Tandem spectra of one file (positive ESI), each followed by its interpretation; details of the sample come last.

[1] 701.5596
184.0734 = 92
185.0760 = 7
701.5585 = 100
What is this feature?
SM 34:2;O2, C39H77N2O6P, [M+H]+; sphingomyelin by its class-specific fragments. It comes off at 4.2 min.
Annotated peaks: 701.5585: precursor | 184.0734: C5H15NO4P+

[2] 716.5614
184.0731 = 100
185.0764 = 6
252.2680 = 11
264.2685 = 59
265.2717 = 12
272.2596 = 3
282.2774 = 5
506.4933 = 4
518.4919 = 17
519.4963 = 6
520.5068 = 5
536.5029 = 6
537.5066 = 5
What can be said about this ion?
ether phosphatidylcholine; PC O-32:2; C40H78NO7P; [M+H]+. It comes off at 4.8 min.
Annotated peaks: 536.5029: C34H66NO3+ | 520.5068: C34H66NO2+ | 518.4919: C34H64NO2+ | 264.2685: C18H34N+ | 252.2680: C17H34N+ | 184.0731: C5H15NO4P+

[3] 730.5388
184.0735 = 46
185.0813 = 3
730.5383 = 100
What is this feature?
[M+H]+ of PC 32:2, C40H76NO8P (rule-based lipid annotation). It comes off at 4.4 min.
Annotated peaks: 730.5383: precursor | 185.0813: C9H13O4+ | 184.0735: C5H15NO4P+

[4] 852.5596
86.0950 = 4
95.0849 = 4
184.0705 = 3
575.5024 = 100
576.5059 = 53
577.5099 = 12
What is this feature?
Lipid: PI 34:2 (C43H79O13P, [M+NH4]+). It comes off at 4.4 min.
Annotated peaks: 575.5024: C37H67O4+

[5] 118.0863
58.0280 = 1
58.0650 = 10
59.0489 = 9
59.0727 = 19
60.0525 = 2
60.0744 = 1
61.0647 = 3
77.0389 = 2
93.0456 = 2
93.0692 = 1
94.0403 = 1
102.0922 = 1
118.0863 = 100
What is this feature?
Ion formula C5H12NO2+; adduct and structure open. It comes off at 3.7 min.
Annotated peaks: 118.0863: precursor | 61.0647: C3H9O+ loss of C2H3NO | 59.0489: C3H7O+ loss of C2H5NO | 58.0650: C3H8N+ loss of C2H4O2
Ranked candidates for C5H12NO2 [M]+: methoxycarbonyl(trimethyl)azanium, COC(=O)[N+](C)(C)C, p=25% | C[N+](C)(C)COC=O (in silico), p=4% | something else, p=71%

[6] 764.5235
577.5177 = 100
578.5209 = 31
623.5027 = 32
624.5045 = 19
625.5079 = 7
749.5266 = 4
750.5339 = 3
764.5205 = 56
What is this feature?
Lipid: PE 38:6 (C43H74NO8P, [M+H]+). Sum composition; the individual chains are not resolved. It comes off at 5.0 min.
Annotated peaks: 764.5205: precursor | 623.5027: C41H67O4+ | 577.5177: C37H69O4+

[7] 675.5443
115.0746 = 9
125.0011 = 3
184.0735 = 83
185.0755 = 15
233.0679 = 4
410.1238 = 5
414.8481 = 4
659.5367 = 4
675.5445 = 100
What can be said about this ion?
[M+H]+ of SM 32:1;O2, C37H75N2O6P (rule-based lipid annotation). It comes off at 4.2 min.
Annotated peaks: 675.5445: precursor | 233.0679: C8H14N2O4P+ | 184.0735: C5H15NO4P+ | 115.0746: C6H11O2+

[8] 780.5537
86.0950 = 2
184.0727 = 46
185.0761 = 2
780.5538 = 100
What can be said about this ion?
Lipid: PC 36:5 (C44H78NO8P, [M+H]+). Only the total of carbons and double bonds is known. It comes off at 4.6 min.
Annotated peaks: 780.5538: precursor | 184.0727: C5H15NO4P+

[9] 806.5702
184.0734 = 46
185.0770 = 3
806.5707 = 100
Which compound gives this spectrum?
Level 3: PC 38:6 | C46H80NO8P | [M+H]+. It comes off at 4.5 min.
Annotated peaks: 806.5707: precursor | 184.0734: C5H15NO4P+

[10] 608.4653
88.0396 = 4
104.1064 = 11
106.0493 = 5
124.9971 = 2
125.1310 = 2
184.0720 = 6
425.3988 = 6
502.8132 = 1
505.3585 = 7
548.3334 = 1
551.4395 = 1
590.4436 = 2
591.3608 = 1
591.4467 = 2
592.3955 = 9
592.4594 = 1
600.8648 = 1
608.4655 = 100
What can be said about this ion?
lysophosphatidylcholine; LPC 24:0; C32H66NO7P; [M+H]+. It comes off at 4.1 min.
Annotated peaks: 608.4655: precursor | 425.3988: C27H53O3+ | 184.0720: C9H12O4+• | 106.0493: C3H8NO3+ | 104.1064: C5H14NO+ | 88.0396: C3H6NO2+

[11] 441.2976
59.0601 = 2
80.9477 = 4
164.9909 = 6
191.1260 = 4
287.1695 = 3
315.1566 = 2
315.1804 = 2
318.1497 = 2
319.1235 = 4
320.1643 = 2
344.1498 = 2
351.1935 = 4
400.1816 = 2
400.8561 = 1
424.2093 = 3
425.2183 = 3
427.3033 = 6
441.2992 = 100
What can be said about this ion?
No annotation. It comes off at 3.8 min.

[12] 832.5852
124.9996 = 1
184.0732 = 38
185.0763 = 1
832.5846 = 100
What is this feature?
Ion C48H83NO8P+, likely [M+H]+ of C48H82NO8P; structure open. Class: Glycerophospholipids. It comes off at 4.8 min.
Annotated peaks: 832.5846: precursor | 184.0732: C5H15NO4P+

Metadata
Source: Mus musculus
This injection: method: lipidomics CSH positive MS/MS; material: gastric antrum isolated glands
Study: Metabolomics Workbench ST000354 - GNPS - Metabolite comparison of mouse gastric tissue and glands
Tags: Metabolomics Workbench, ST000354
Repository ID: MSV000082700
